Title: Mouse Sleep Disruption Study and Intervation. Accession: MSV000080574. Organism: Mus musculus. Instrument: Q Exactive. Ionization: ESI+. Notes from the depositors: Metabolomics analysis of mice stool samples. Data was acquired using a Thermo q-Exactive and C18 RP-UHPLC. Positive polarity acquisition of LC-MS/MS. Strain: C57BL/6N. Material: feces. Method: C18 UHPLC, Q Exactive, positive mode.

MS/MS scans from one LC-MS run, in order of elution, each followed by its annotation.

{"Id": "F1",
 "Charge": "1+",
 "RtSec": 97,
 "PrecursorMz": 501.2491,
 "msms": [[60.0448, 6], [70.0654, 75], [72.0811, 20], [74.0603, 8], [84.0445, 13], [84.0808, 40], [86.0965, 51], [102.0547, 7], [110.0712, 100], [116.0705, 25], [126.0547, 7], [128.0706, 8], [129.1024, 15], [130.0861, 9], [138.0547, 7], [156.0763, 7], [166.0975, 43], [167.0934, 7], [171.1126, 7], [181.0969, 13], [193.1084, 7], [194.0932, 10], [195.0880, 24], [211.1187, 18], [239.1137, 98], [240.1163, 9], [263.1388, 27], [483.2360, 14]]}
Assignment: Likely formula C24H32N6O6 ([M+H]+, ion C24H33N6O6+). Class: Polypeptides. (p = 0.99).
Candidates for C24H32N6O6 [M+H]+, with the chance of each: 21% CC(O)C(NC(=O)C(N)Cc1cnc[nH]1)C(=O)N1CCCC1C(=O)NC(Cc1ccccc1)C(=O)O (in silico); 79% something else
Fragment ions: 483.2360: C24H31N6O5+ (H2O lost); 263.1388: C14H19N2O3+; 239.1137: C10H15N4O3+; 195.0880: C8H11N4O2+; 194.0932: C9H12N3O2+; 193.1084: C9H13N4O+; 181.0969: C9H13N2O2+; 171.1126: C8H15N2O2+; 167.0934: C7H11N4O+; 166.0975: C8H12N3O+; 156.0763: C6H10N3O2+; 138.0547: C7H8NO2+; 129.1024: C6H13N2O+; 128.0706: C6H10NO2+; 126.0547: C6H8NO2+; 116.0705: C5H10NO2+; 110.0712: C5H8N3+; 102.0547: C4H8NO2+; 86.0965: C5H12N+; 84.0808: C5H10N+; 84.0445: C4H6NO+; 74.0603: C3H8NO+; 72.0811: C4H10N+; 70.0654: C4H8N+; 60.0448: C2H6NO+

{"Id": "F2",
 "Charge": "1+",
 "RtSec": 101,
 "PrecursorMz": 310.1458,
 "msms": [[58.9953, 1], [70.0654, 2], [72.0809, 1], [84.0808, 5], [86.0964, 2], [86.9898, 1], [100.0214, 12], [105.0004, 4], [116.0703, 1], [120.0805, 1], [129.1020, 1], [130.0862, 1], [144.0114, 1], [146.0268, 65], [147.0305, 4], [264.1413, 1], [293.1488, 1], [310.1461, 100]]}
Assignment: Best formula C16H23NO3S as [M+H]+; not identified further.
Fragment ions: 310.1461: C16H24NO3S+ precursor; 146.0268: C5H8NO2S+; 105.0004: C3H5O2S+; 100.0214: C4H6NS+; 84.0808: C5H10N+

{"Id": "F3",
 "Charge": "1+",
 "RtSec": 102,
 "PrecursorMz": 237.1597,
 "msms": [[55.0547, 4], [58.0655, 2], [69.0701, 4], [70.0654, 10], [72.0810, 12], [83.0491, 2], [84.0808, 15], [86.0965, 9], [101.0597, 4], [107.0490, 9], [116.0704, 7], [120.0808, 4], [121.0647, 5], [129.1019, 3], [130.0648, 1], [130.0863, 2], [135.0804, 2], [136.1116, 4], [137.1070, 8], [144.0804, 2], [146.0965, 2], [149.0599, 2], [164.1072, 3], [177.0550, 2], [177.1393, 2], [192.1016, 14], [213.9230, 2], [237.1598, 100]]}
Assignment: Best ion formula, uncertain: C13H21N2O2+. (p = 0.74).
Fragment ions: 237.1598: C13H21N2O2+ precursor; 192.1016: C11H14NO2+ (C2H7N lost); 177.1393: C11H17N2+ (C2H4O2 lost); 164.1072: C10H14NO+ (C3H7NO lost); 149.0599: C9H9O2+ (C4H12N2 lost); 146.0965: C10H12N+ (C3H9NO2 lost); 144.0804: C10H10N+ (C3H11NO2 lost); 137.1070: C8H13N2+; 136.1116: C9H14N+; 135.0804: C9H11O+; 130.0648: C9H8N+; 129.1019: C6H13N2O+; 121.0647: C8H9O+; 116.0704: C5H10NO2+; 107.0490: C7H7O+; 101.0597: C5H9O2+; 86.0965: C5H12N+; 84.0808: C5H10N+; 83.0491: C5H7O+; 72.0810: C4H10N+; 70.0654: C4H8N+; 69.0701: C5H9+; 58.0655: C3H8N+; 55.0547: C4H7+

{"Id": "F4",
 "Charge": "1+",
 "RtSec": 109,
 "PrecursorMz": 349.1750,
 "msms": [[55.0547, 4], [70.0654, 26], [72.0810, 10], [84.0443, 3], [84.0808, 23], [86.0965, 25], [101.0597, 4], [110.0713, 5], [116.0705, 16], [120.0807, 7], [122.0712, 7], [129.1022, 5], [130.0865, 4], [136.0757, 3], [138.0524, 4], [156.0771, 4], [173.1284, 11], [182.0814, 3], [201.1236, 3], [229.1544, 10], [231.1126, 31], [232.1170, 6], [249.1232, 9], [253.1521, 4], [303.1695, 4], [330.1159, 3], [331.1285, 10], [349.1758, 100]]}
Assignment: Ion formula C18H25N2O5+; adduct and structure open. (p = 0.93).
Fragment ions: 349.1758: C18H25N2O5+ precursor; 303.1695: C17H23N2O3+ (CH2O2 lost); 249.1232: C13H17N2O3+; 231.1126: C13H15N2O2+; 229.1544: C11H21N2O3+; 201.1236: C9H17N2O3+; 182.0814: C9H12NO3+; 173.1284: C8H17N2O2+; 136.0757: C8H10NO+; 129.1022: C6H13N2O+; 116.0705: C5H10NO2+; 101.0597: C5H9O2+; 86.0965: C5H12N+; 84.0808: C5H10N+; 84.0443: C4H6NO+; 72.0810: C4H10N+; 70.0654: C4H8N+; 55.0547: C4H7+

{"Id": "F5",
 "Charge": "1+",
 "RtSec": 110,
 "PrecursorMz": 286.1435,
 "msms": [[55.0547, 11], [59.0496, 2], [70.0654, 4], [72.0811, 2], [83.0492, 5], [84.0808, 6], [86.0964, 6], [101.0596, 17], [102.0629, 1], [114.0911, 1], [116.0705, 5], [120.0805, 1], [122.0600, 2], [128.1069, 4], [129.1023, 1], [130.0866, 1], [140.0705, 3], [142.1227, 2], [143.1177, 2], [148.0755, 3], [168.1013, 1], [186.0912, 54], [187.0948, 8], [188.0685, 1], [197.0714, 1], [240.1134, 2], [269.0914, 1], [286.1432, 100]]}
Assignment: Ion formula C17H20NO3+; adduct and structure open. (p = 0.99).
Fragment ions: 286.1432: C17H20NO3+ precursor; 186.0912: C12H12NO+; 148.0755: C9H10NO+; 140.0705: C7H10NO2+; 128.1069: C7H14NO+; 116.0705: C5H10NO2+; 101.0596: C5H9O2+; 86.0964: C5H12N+; 84.0808: C5H10N+; 83.0492: C5H7O+; 72.0811: C4H10N+; 70.0654: C4H8N+; 55.0547: C4H7+
